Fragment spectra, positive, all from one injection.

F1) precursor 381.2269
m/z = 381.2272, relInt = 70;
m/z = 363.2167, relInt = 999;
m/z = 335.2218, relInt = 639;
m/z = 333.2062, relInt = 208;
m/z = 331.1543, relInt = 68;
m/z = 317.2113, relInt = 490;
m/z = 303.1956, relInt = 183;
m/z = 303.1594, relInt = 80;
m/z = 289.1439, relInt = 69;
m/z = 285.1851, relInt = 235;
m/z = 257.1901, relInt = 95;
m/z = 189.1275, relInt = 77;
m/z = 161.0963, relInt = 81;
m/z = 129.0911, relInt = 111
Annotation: Peaks explained: 363.2167 C21H31O5+, 335.2218 C20H31O4+, 317.2113 C20H29O3+, 285.1851 C19H25O2+. Ion formula C21H33O6+; adduct and structure open. (p = 0.99). Elutes at 1029 s.

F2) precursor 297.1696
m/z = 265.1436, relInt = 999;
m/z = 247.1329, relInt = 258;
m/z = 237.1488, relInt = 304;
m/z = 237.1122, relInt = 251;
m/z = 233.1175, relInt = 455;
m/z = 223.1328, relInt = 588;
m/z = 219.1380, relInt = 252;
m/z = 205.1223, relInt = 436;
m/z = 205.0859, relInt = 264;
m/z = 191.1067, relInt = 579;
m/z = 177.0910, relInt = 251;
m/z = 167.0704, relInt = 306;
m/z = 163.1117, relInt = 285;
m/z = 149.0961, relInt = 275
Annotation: Ion C16H25O5+, likely [M+H]+ of C16H24O5; structure open. (p = 0.87). Elutes at 1027 s.

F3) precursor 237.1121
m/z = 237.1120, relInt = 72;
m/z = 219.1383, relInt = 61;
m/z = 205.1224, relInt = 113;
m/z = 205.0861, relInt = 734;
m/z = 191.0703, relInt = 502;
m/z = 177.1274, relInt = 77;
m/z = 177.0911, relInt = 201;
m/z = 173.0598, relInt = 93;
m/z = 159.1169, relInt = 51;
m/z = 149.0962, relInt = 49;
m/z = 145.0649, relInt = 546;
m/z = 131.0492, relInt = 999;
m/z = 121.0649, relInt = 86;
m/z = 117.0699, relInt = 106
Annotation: Ion formula C13H17O4+; adduct and structure open. (p = 1.00) Co-elutes with F2, which gives this ion as a fragment: possibly formed in the source. Elutes at 1027 s.

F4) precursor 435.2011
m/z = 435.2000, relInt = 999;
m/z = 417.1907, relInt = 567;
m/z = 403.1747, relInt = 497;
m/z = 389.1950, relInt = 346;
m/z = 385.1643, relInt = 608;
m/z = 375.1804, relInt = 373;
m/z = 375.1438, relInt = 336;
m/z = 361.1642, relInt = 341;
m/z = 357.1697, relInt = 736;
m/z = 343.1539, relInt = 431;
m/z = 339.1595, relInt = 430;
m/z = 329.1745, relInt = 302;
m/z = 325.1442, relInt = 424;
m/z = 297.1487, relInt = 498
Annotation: Assigned ions: 385.1643 C22H25O6+, 357.1697 C21H25O5+. Ion C23H31O8+, likely [M+H]+ of C23H30O8; structure open. (p = 0.88). Elutes at 1030 s.

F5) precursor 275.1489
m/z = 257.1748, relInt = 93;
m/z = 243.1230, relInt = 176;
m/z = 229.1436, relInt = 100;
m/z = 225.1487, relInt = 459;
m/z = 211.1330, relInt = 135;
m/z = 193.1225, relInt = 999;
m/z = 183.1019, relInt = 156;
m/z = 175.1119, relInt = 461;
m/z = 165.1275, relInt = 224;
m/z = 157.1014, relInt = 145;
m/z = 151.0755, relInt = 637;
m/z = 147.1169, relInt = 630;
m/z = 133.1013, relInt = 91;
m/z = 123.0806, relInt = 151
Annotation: Main product ions: 193.1225 C12H17O2+, 151.0755 C9H11O2+, 147.1169 C11H15+. Ion C13H23O6+, likely [M+H]+ of C13H22O6; structure open. (p = 0.86). Elutes at 1031 s.

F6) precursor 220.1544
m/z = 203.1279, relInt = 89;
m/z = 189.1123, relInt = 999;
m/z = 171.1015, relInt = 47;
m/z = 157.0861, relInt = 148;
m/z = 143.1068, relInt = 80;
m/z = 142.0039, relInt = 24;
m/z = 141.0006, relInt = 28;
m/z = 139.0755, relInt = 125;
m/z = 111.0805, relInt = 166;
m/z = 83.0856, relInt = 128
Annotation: Fragment formulas: 189.1123 C9H17O4+, 111.0805 C7H11O+. Ion C10H22NO4+, likely [M+NH4]+ of C10H18O4; structure open. (p = 0.98). Elutes at 1031 s.
Chance of each structure for C10H18O4 [M+NH4]+: Dimethyl suberate, COC(=O)CCCCCCC(=O)OC, p=0.43 | COC(=O)CCCCCCCC(=O)O, p=0.04 | Sebacic acid, O=C(O)CCCCCCCCC(=O)O, p=0.03 | other, p=0.50

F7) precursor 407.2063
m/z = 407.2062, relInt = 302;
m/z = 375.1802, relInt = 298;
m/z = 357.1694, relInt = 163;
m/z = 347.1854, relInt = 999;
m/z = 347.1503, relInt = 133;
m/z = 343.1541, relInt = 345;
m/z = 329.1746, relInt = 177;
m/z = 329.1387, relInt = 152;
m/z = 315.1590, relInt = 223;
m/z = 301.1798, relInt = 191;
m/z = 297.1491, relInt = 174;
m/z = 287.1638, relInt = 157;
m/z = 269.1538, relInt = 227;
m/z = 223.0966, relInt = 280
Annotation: Ion C22H31O7+, likely [M+H]+ of C22H30O7; structure open. (p = 0.86). Elutes at 1030 s.

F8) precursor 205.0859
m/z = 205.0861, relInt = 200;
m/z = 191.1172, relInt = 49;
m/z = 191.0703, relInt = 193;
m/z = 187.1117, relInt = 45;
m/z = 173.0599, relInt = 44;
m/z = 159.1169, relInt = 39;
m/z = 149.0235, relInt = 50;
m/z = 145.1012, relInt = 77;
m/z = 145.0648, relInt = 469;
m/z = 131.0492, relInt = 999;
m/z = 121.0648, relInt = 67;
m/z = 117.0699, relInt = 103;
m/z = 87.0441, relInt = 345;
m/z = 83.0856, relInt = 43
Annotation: Ion formula C12H13O3+; adduct and structure open. (p = 1.00). Elutes at 1027 s.

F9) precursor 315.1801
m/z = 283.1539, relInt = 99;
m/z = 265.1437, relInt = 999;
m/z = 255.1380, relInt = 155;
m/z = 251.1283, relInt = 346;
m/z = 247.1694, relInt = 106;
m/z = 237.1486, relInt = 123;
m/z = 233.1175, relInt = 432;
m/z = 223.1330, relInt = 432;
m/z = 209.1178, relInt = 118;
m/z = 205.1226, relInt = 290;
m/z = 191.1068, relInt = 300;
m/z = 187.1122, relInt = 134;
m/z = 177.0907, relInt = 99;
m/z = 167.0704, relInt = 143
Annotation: Main product ions: 265.1437 C15H21O4+, 223.1330 C13H19O3+. Ion C16H27O6+, likely [M+H]+ of C16H26O6; structure open. (p = 0.93). Elutes at 1028 s.

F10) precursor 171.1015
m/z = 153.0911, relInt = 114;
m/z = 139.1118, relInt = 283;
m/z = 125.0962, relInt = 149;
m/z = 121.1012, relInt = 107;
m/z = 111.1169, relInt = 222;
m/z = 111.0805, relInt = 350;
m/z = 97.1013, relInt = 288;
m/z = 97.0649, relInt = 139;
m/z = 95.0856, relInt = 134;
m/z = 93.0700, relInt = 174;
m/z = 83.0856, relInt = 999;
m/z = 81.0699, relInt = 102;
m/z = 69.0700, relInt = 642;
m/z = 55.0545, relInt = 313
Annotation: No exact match. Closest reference: FA 13:1;O2 ([M+H-H2O]+ 227.1642), shifted by -56.0626 (-C4H8). Ion formula C9H15O3+. The formula is firmer than the structure. Elutes at 1030 s.

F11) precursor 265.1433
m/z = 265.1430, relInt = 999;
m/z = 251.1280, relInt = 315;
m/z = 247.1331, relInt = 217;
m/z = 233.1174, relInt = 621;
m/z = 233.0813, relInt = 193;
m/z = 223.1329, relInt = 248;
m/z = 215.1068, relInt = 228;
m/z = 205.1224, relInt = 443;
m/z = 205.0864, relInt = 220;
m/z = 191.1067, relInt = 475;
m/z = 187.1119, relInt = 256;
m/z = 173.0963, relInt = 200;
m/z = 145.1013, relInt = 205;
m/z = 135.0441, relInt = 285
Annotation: Ion formula C15H21O4+; adduct and structure open. (p = 1.00). Elutes at 1028 s.

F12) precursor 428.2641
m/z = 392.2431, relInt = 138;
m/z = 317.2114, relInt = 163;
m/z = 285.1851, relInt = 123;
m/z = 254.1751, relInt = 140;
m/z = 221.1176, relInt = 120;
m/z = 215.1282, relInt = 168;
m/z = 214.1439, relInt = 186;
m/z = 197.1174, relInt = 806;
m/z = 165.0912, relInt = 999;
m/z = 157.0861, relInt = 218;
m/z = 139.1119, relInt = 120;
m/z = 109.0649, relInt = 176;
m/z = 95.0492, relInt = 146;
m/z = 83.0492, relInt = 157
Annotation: Assigned ions: 214.1439 C11H20NO3+, 197.1174 C11H17O3+, 165.0912 C10H13O2+, 157.0861 C8H13O3+. Ion formula C22H38NO7+; adduct and structure open. (p = 1.00). Elutes at 1029 s.

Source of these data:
Listed for the study as a whole: Synechococcus, environmental samples
Mass spectrometer: Q Exactive HF
Preparation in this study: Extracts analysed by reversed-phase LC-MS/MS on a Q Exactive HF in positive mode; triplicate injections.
Method: positive mode LC-MS/MS, Q Exactive HF
Project: DOM Interlab-LCMS 2021 - Lab24
